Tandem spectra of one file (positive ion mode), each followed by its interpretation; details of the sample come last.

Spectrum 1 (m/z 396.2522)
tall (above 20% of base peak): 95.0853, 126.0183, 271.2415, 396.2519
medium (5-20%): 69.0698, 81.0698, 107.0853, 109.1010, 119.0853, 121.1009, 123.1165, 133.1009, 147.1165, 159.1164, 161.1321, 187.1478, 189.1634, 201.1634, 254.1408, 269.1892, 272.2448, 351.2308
The ion is C25H34NO3+. Retention time: 7.4 min.
Assigned peaks: 69.0698 C5H9+; 81.0698 C6H9+; 95.0853 C7H11+; 107.0853 C8H11+; 109.1010 C8H13+; 119.0853 C9H11+; 121.1009 C9H13+; 123.1165 C9H15+; 126.0183 C5H4NO3+; 133.1009 C10H13+; 147.1165 C11H15+; 159.1164 C12H15+; 161.1321 C12H17+; 187.1478 C14H19+; 189.1634 C14H21+; 201.1634 C15H21+; 269.1892 C19H25O+; 271.2415 C20H31+; 351.2308 C24H31O2+ (loss of CH3NO); 396.2519 C25H34NO3+ (precursor)

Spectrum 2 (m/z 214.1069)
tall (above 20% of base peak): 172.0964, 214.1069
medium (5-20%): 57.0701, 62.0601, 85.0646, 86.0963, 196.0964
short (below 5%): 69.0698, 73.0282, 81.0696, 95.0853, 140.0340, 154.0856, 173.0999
The ion is C10H16NO4+. May be an in-source fragment. Retention time: 7.3 min.
Assigned peaks: 57.0701 C4H9+; 62.0601 C2H8NO+; 85.0646 C5H9O+; 86.0963 C5H12N+; 140.0340 C6H6NO3+ (loss of C4H10O); 172.0964 C8H14NO3+ (loss of C2H2O); 196.0964 C10H14NO3+ (loss of H2O); 214.1069 C10H16NO4+ (precursor)

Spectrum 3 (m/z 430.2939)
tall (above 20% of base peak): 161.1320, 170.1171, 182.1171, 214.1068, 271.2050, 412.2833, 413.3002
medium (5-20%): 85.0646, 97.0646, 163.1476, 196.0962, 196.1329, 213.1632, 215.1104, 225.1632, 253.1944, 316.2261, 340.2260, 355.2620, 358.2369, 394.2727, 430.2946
[M+H]+ of C26H39NO4; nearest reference C1=CC2CC(C)CC(C)C2C(C(=O)c2c(O)c(C(C)CC)n(C)c2O)C1C1(C)OC1C, or a close isomer. Retention time: 7.3 min.
Assigned peaks: 97.0646 C6H9O+; 161.1320 C12H17+; 163.1476 C12H19+; 170.1171 C9H16NO2+; 182.1171 C10H16NO2+; 196.0962 C10H14NO3+; 196.1329 C11H18NO2+; 213.1632 C16H21+; 214.1068 C10H16NO4+; 225.1632 C17H21+; 316.2261 C20H30NO2+; 340.2260 C22H30NO2+ (loss of C4H10O2); 358.2369 C22H32NO3+ (loss of C4H8O); 394.2727 C26H36NO2+ (loss of 2 H2O); 412.2833 C26H38NO3+ (loss of H2O); 430.2946 C26H40NO4+ (precursor)

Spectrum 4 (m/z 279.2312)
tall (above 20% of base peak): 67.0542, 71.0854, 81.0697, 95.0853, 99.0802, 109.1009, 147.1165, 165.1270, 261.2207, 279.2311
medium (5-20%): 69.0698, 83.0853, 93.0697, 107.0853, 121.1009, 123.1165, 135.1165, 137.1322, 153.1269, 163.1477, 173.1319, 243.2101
The ion is C18H31O2+. Class: Fatty Acyls. Retention time: 7.0 min.
Assigned peaks: 67.0542 C5H7+; 69.0698 C5H9+; 71.0854 C5H11+; 81.0697 C6H9+; 83.0853 C6H11+; 93.0697 C7H9+; 95.0853 C7H11+; 99.0802 C6H11O+; 107.0853 C8H11+; 109.1009 C8H13+; 121.1009 C9H13+; 123.1165 C9H15+; 135.1165 C10H15+; 137.1322 C10H17+; 147.1165 C11H15+; 153.1269 C10H17O+; 163.1477 C12H19+; 165.1270 C11H17O+; 243.2101 C18H27+ (loss of 2 H2O); 261.2207 C18H29O+ (loss of H2O); 279.2311 C18H31O2+ (precursor)

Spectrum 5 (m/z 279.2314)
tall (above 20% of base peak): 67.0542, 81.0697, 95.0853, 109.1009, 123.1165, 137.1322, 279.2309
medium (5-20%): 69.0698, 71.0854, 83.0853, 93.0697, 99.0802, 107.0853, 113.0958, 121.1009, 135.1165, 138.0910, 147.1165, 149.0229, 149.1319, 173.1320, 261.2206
The ion is C18H31O2+. Class: Fatty Acyls. Retention time: 7.4 min.
Assigned peaks: 67.0542 C5H7+; 69.0698 C5H9+; 71.0854 C5H11+; 81.0697 C6H9+; 83.0853 C6H11+; 93.0697 C7H9+; 95.0853 C7H11+; 99.0802 C6H11O+; 107.0853 C8H11+; 109.1009 C8H13+; 113.0958 C7H13O+; 121.1009 C9H13+; 123.1165 C9H15+; 135.1165 C10H15+; 137.1322 C10H17+; 147.1165 C11H15+; 149.1319 C11H17+; 261.2206 C18H29O+ (loss of H2O); 279.2309 C18H31O2+ (precursor)

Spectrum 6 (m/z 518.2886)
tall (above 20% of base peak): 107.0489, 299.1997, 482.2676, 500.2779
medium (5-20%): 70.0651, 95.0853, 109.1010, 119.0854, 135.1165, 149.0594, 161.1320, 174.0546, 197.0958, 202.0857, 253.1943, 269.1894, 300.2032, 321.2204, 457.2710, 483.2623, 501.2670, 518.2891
The ion is C32H40NO5+. Retention time: 7.3 min.
Assigned peaks: 70.0651 C4H8N+; 95.0853 C7H11+; 107.0489 C7H7O+; 109.1010 C8H13+; 119.0854 C9H11+; 135.1165 C10H15+; 149.0594 C9H9O2+; 161.1320 C12H17+; 174.0546 C10H8NO2+; 197.0958 C14H13O+; 202.0857 C12H12NO2+; 253.1943 C19H25+; 269.1894 C19H25O+; 299.1997 C20H27O2+; 321.2204 C23H29O+; 457.2710 C31H37O3+ (loss of CH3NO2); 482.2676 C32H36NO3+ (loss of 2 H2O); 500.2779 C32H38NO4+ (loss of H2O); 518.2891 C32H40NO5+ (precursor)

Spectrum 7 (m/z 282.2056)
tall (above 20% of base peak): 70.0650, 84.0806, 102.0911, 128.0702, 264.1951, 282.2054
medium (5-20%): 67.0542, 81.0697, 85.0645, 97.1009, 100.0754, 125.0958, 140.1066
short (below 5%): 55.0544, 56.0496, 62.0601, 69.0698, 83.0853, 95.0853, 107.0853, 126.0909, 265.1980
C16H28NO3+; most likely C16H27NO3 as [M+H]+. No structure assigned. Class: Pyrrolidines. Retention time: 7.2 min.
Ranked candidates for C16H27NO3 [M+H]+: CC=CCCCCC(=O)C(C)C(=O)N1CCCC1CO: 0.25; something else: 0.75
Assigned peaks: 55.0544 C4H7+; 56.0496 C3H6N+; 67.0542 C5H7+; 70.0650 C4H8N+; 81.0697 C6H9+; 84.0806 C5H10N+; 85.0645 C5H9O+; 95.0853 C7H11+; 97.1009 C7H13+; 100.0754 C5H10NO+; 102.0911 C5H12NO+; 125.0958 C8H13O+; 128.0702 C6H10NO2+; 140.1066 C8H14NO+; 264.1951 C16H26NO2+ (loss of H2O); 282.2054 C16H28NO3+ (precursor)

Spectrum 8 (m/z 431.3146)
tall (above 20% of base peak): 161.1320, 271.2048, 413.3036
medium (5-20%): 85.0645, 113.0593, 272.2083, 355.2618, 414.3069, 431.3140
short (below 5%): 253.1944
The ion is C27H43O4+. Class: Steroids and steroid derivatives. Retention time: 7.1 min.
Assigned peaks: 85.0645 C5H9O+; 113.0593 C6H9O2+; 161.1320 C12H17+; 253.1944 C19H25+; 271.2048 C19H27O+; 355.2618 C24H35O2+ (loss of C3H8O2); 413.3036 C27H41O3+ (loss of H2O); 431.3140 C27H43O4+ (precursor)

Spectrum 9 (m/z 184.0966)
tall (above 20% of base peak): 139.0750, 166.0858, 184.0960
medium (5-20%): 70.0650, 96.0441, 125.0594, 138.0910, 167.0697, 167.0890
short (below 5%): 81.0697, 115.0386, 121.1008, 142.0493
C9H14NO3+; most likely C9H13NO3 as [M+H]+. No structure assigned. Retention time: 7.0 min.
Ranked candidates for C9H13NO3 [M+H]+: 3-Aipta, CC(=O)C1=C(O)C(C(C)C)NC1=O: 0.16; something else: 0.84
Assigned peaks: 70.0650 C4H8N+; 96.0441 C5H6NO+ (loss of C4H8O2); 115.0386 C5H7O3+ (loss of C4H7N); 125.0594 C7H9O2+ (loss of C2H5NO); 138.0910 C8H12NO+ (loss of CH2O2); 139.0750 C8H11O2+ (loss of CH3NO); 166.0858 C9H12NO2+ (loss of H2O); 167.0697 C9H11O3+ (loss of NH3); 184.0960 C9H14NO3+ (precursor)

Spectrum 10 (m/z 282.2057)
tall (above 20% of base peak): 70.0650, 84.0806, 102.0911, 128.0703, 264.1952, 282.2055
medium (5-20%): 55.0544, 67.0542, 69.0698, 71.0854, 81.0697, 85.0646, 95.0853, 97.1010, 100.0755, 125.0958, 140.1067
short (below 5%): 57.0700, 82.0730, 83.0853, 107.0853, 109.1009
C16H28NO3+; most likely C16H27NO3 as [M+H]+. No structure assigned. Class: Pyrrolidines. Retention time: 7.0 min.
Ranked candidates for C16H27NO3 [M+H]+: CC=CCCCCC(=O)C(C)C(=O)N1CCCC1CO: 0.25; something else: 0.75
Assigned peaks: 55.0544 C4H7+; 57.0700 C4H9+; 67.0542 C5H7+; 69.0698 C5H9+; 70.0650 C4H8N+; 71.0854 C5H11+; 81.0697 C6H9+; 83.0853 C6H11+; 84.0806 C5H10N+; 85.0646 C5H9O+; 95.0853 C7H11+; 97.1010 C7H13+; 100.0755 C5H10NO+; 102.0911 C5H12NO+; 107.0853 C8H11+; 109.1009 C8H13+; 125.0958 C8H13O+; 128.0703 C6H10NO2+; 140.1067 C8H14NO+; 264.1952 C16H26NO2+ (loss of H2O); 282.2055 C16H28NO3+ (precursor)

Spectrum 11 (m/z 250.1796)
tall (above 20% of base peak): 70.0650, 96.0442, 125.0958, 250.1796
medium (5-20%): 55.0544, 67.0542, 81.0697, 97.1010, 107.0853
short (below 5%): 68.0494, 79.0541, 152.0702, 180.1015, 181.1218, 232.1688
The ion is C15H24NO2+. Retention time: 7.1 min.
Assigned peaks: 55.0544 C4H7+; 67.0542 C5H7+; 68.0494 C4H6N+; 70.0650 C4H8N+; 81.0697 C6H9+; 96.0442 C5H6NO+; 97.1010 C7H13+; 107.0853 C8H11+; 125.0958 C8H13O+; 180.1015 C10H14NO2+ (loss of C5H10); 181.1218 C11H17O2+ (loss of C4H7N); 232.1688 C15H22NO+ (loss of H2O); 250.1796 C15H24NO2+ (precursor)

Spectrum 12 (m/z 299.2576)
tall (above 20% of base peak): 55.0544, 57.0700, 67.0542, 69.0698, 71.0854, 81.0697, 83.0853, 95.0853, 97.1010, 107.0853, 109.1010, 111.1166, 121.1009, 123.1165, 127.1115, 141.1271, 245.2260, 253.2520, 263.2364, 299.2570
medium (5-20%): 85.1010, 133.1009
The ion is C18H35O3+. Class: Fatty Acyls. Retention time: 7.4 min.
Assigned peaks: 55.0544 C4H7+; 57.0700 C4H9+; 67.0542 C5H7+; 69.0698 C5H9+; 71.0854 C5H11+; 81.0697 C6H9+; 83.0853 C6H11+; 85.1010 C6H13+; 95.0853 C7H11+; 97.1010 C7H13+; 107.0853 C8H11+; 109.1010 C8H13+; 111.1166 C8H15+; 121.1009 C9H13+; 123.1165 C9H15+; 127.1115 C8H15O+; 133.1009 C10H13+; 141.1271 C9H17O+; 245.2260 C18H29+ (loss of 3 H2O); 253.2520 C17H33O+ (loss of CH2O2); 263.2364 C18H31O+ (loss of 2 H2O); 299.2570 C18H35O3+ (precursor)

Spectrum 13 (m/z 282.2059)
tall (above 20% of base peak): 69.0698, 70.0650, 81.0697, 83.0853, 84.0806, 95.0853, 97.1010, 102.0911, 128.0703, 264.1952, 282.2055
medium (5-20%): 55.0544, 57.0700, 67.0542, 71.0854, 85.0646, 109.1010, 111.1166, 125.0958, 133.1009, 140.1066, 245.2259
C16H27NO3, [M+H]+: 1-[2-(hydroxymethyl)pyrrolidin-1-yl]-2-methyldec-8-ene-1,3-dione or an isomer (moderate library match). CC=CCCCCC(=O)C(C)C(=O)N1CCCC1CO. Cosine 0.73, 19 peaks. Retention time: 7.4 min.
Assigned peaks: 55.0544 C4H7+; 57.0700 C4H9+; 67.0542 C5H7+; 69.0698 C5H9+; 81.0697 C6H9+; 83.0853 C6H11+; 84.0806 C5H10N+; 85.0646 C5H9O+; 95.0853 C7H11+; 97.1010 C7H13+; 102.0911 C5H12NO+; 125.0958 C8H13O+; 128.0703 C6H10NO2+; 140.1066 C8H14NO+; 264.1952 C16H26NO2+ (loss of H2O); 282.2055 C16H28NO3+ (precursor)

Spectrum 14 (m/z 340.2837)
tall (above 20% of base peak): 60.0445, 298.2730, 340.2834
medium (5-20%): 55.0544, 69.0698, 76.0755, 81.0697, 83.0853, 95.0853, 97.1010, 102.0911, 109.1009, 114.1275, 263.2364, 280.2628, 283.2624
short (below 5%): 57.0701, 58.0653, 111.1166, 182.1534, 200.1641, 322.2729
C20H38NO3+; most likely C20H37NO3 as [M+H]+. No structure assigned. Retention time: 7.4 min.
Assigned peaks: 55.0544 C4H7+; 57.0701 C4H9+; 58.0653 C3H8N+; 60.0445 C2H6NO+; 69.0698 C5H9+; 76.0755 C3H10NO+; 81.0697 C6H9+; 83.0853 C6H11+; 95.0853 C7H11+; 97.1010 C7H13+; 102.0911 C5H12NO+; 109.1009 C8H13+; 111.1166 C8H15+; 114.1275 C7H16N+; 182.1534 C11H20NO+; 200.1641 C11H22NO2+; 263.2364 C18H31O+ (loss of C2H7NO2); 280.2628 C18H34NO+ (loss of C2H4O2); 283.2624 C18H35O2+ (loss of C2H3NO); 298.2730 C18H36NO2+ (loss of C2H2O); 322.2729 C20H36NO2+ (loss of H2O); 340.2834 C20H38NO3+ (precursor)

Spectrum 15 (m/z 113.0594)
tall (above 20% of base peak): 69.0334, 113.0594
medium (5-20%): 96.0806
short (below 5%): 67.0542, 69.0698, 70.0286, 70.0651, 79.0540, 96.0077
The ion is C6H9O2+. May be an in-source fragment. Retention time: 7.3 min.
Assigned peaks: 67.0542 C5H7+ (loss of CH2O2); 69.0334 C4H5O+ (loss of C2H4O); 69.0698 C5H9+ (loss of CO2); 113.0594 C6H9O2+ (precursor)

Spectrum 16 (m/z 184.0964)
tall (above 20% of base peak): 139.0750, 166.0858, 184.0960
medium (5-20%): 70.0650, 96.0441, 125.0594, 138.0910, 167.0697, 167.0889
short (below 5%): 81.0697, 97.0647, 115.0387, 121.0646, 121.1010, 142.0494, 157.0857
C9H14NO3+; most likely C9H13NO3 as [M+H]+. No structure assigned. Retention time: 7.2 min.
Ranked candidates for C9H13NO3 [M+H]+: 3-Aipta, CC(=O)C1=C(O)C(C(C)C)NC1=O: 0.16; something else: 0.84
Assigned peaks: 70.0650 C4H8N+; 81.0697 C6H9+; 96.0441 C5H6NO+ (loss of C4H8O2); 125.0594 C7H9O2+ (loss of C2H5NO); 138.0910 C8H12NO+ (loss of CH2O2); 139.0750 C8H11O2+ (loss of CH3NO); 166.0858 C9H12NO2+ (loss of H2O); 167.0697 C9H11O3+ (loss of NH3); 184.0960 C9H14NO3+ (precursor)

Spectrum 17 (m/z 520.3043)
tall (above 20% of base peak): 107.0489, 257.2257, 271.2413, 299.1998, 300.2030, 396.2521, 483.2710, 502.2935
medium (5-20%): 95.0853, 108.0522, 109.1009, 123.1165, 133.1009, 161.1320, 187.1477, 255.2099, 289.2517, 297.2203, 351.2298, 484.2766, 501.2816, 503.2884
C32H42NO5+; most likely C32H41NO5 as [M+H]+. No structure assigned. Retention time: 7.1 min.
Assigned peaks: 95.0853 C7H11+; 107.0489 C7H7O+; 109.1009 C8H13+; 123.1165 C9H15+; 133.1009 C10H13+; 161.1320 C12H17+; 187.1477 C14H19+; 255.2099 C19H27+; 257.2257 C19H29+; 271.2413 C20H31+; 289.2517 C20H33O+; 297.2203 C21H29O+; 299.1998 C20H27O2+; 351.2298 C24H31O2+; 396.2521 C25H34NO3+; 502.2935 C32H40NO4+ (loss of H2O)

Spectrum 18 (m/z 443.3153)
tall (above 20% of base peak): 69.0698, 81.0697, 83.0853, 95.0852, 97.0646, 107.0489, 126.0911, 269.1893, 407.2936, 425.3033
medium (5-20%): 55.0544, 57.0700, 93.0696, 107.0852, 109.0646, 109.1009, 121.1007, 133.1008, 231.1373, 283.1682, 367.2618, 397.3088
The ion is C28H43O4+. Retention time: 7.0 min.
Assigned peaks: 55.0544 C4H7+; 57.0700 C4H9+; 69.0698 C5H9+; 81.0697 C6H9+; 83.0853 C6H11+; 93.0696 C7H9+; 95.0852 C7H11+; 97.0646 C6H9O+; 107.0489 C7H7O+; 107.0852 C8H11+; 109.0646 C7H9O+; 109.1009 C8H13+; 121.1007 C9H13+; 133.1008 C10H13+; 231.1373 C15H19O2+; 269.1893 C19H25O+; 283.1682 C19H23O2+; 367.2618 C25H35O2+ (loss of C3H8O2); 397.3088 C27H41O2+ (loss of CH2O2); 407.2936 C28H39O2+ (loss of 2 H2O); 425.3033 C28H41O3+ (loss of H2O)

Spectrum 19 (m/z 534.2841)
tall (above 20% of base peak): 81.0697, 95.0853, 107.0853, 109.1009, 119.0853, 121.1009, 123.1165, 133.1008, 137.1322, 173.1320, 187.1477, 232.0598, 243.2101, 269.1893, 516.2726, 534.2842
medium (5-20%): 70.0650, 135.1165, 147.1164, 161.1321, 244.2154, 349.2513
The ion is C32H40NO6+. Retention time: 7.0 min.
Assigned peaks: 70.0650 C4H8N+; 81.0697 C6H9+; 95.0853 C7H11+; 107.0853 C8H11+; 109.1009 C8H13+; 119.0853 C9H11+; 121.1009 C9H13+; 123.1165 C9H15+; 133.1008 C10H13+; 135.1165 C10H15+; 137.1322 C10H17+; 147.1164 C11H15+; 161.1321 C12H17+; 173.1320 C13H17+; 187.1477 C14H19+; 232.0598 C12H10NO4+; 243.2101 C18H27+; 269.1893 C19H25O+; 349.2513 C25H33O+; 516.2726 C32H38NO5+ (loss of H2O); 534.2842 C32H40NO6+ (precursor)

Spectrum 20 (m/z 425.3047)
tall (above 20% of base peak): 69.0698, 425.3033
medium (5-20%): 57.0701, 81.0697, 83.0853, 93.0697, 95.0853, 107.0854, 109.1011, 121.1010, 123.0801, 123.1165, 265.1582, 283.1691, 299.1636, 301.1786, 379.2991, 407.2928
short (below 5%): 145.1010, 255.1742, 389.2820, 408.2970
The ion is C28H41O3+. Retention time: 7.3 min.
Assigned peaks: 57.0701 C4H9+; 69.0698 C5H9+; 81.0697 C6H9+; 83.0853 C6H11+; 93.0697 C7H9+; 95.0853 C7H11+; 107.0854 C8H11+; 109.1011 C8H13+; 121.1010 C9H13+; 123.0801 C8H11O+; 123.1165 C9H15+; 145.1010 C11H13+; 255.1742 C18H23O+; 265.1582 C19H21O+; 283.1691 C19H23O2+; 299.1636 C19H23O3+; 301.1786 C19H25O3+; 379.2991 C27H39O+ (loss of CH2O2); 389.2820 C28H37O+ (loss of 2 H2O); 407.2928 C28H39O2+ (loss of H2O); 425.3033 C28H41O3+ (precursor)

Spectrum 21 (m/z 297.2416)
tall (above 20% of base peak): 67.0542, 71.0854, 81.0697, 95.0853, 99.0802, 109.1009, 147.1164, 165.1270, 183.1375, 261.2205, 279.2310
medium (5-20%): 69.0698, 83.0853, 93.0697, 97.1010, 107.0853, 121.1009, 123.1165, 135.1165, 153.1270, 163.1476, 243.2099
The ion is C18H33O3+. Retention time: 7.0 min.
Assigned peaks: 67.0542 C5H7+; 69.0698 C5H9+; 71.0854 C5H11+; 81.0697 C6H9+; 83.0853 C6H11+; 93.0697 C7H9+; 95.0853 C7H11+; 97.1010 C7H13+; 99.0802 C6H11O+; 107.0853 C8H11+; 109.1009 C8H13+; 121.1009 C9H13+; 123.1165 C9H15+; 135.1165 C10H15+; 147.1164 C11H15+; 153.1270 C10H17O+; 163.1476 C12H19+; 165.1270 C11H17O+; 183.1375 C11H19O2+; 243.2099 C18H27+ (loss of 3 H2O); 261.2205 C18H29O+ (loss of 2 H2O); 279.2310 C18H31O2+ (loss of H2O)

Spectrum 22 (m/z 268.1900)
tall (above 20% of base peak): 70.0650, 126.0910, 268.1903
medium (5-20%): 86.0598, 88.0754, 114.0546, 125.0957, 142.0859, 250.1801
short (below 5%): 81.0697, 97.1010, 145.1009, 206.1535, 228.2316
The ion is C15H26NO3+. Retention time: 7.0 min.
Ranked candidates for C15H25NO3 [M+H]+: 1-(2-hydroxypyrrolidin-1-yl)-2-methyldec-8-ene-1,3-dione, CC=CCCCCC(=O)C(C)C(=O)N1CCCC1O: 0.08; CC=CC(O)CCCC1OC2CCCN2C(=O)C1C: 0.04; something else: 0.88
Assigned peaks: 70.0650 C4H8N+; 86.0598 C4H8NO+; 88.0754 C4H10NO+; 114.0546 C5H8NO2+; 125.0957 C8H13O+; 126.0910 C7H12NO+; 142.0859 C7H12NO2+; 206.1535 C13H20NO+ (loss of C2H6O2); 250.1801 C15H24NO2+ (loss of H2O); 268.1903 C15H26NO3+ (precursor)

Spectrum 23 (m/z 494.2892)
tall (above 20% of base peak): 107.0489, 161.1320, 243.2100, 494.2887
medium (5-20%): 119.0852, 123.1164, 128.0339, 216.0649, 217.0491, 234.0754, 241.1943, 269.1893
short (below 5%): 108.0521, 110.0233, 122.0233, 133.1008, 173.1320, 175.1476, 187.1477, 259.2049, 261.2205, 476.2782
C30H40NO5+; most likely C30H39NO5 as [M+H]+. No structure assigned. Retention time: 7.0 min.
Ranked candidates for C30H39NO5 [M+H]+: Pyrrospirone O, CC1CC(C)C2C3Oc4ccc(cc4)CC4(O)CC(=C(O)C5C(C)C6OC6(C)C(C35)C2(C)C1)C(=O)N4: 0.35; something else: 0.65
Assigned peaks: 107.0489 C7H7O+; 119.0852 C9H11+; 123.1164 C9H15+; 128.0339 C5H6NO3+; 161.1320 C12H17+; 175.1476 C13H19+; 187.1477 C14H19+; 216.0649 C12H10NO3+; 217.0491 C12H9O4+; 234.0754 C12H12NO4+; 241.1943 C18H25+; 243.2100 C18H27+; 261.2205 C18H29O+; 269.1893 C19H25O+; 494.2887 C30H40NO5+ (precursor)

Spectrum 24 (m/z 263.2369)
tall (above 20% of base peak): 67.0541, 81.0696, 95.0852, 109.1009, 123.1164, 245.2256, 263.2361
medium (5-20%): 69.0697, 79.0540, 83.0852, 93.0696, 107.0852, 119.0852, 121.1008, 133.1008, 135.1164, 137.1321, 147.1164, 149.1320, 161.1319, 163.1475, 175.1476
The ion is C18H31O+. Class: Fatty Acyls. Retention time: 7.2 min.
Assigned peaks: 67.0541 C5H7+; 69.0697 C5H9+; 79.0540 C6H7+; 81.0696 C6H9+; 83.0852 C6H11+; 93.0696 C7H9+; 95.0852 C7H11+; 107.0852 C8H11+; 109.1009 C8H13+; 119.0852 C9H11+; 121.1008 C9H13+; 123.1164 C9H15+; 133.1008 C10H13+; 135.1164 C10H15+; 137.1321 C10H17+; 147.1164 C11H15+; 149.1320 C11H17+; 161.1319 C12H17+; 163.1475 C12H19+; 175.1476 C13H19+ (loss of C5H12O); 245.2256 C18H29+ (loss of H2O); 263.2361 C18H31O+ (precursor)

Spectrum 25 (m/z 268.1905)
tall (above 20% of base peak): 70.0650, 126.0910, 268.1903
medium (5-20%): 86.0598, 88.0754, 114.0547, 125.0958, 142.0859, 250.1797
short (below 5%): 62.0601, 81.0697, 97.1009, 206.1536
The ion is C15H26NO3+. Retention time: 7.2 min.
Ranked candidates for C15H25NO3 [M+H]+: 1-(2-hydroxypyrrolidin-1-yl)-2-methyldec-8-ene-1,3-dione, CC=CCCCCC(=O)C(C)C(=O)N1CCCC1O: 0.08; CC=CC(O)CCCC1OC2CCCN2C(=O)C1C: 0.04; something else: 0.88
Assigned peaks: 62.0601 C2H8NO+; 70.0650 C4H8N+; 86.0598 C4H8NO+; 88.0754 C4H10NO+; 114.0547 C5H8NO2+; 125.0958 C8H13O+; 126.0910 C7H12NO+; 142.0859 C7H12NO2+; 250.1797 C15H24NO2+ (loss of H2O); 268.1903 C15H26NO3+ (precursor)

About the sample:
Study organism: Alternaria
Mass spectrometer: Q Exactive
Study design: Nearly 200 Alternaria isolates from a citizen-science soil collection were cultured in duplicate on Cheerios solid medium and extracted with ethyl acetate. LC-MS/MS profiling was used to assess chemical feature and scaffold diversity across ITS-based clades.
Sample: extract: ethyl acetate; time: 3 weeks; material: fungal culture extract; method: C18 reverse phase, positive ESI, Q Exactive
Dataset: Chemical and Genetic Fungal Diversity
Repository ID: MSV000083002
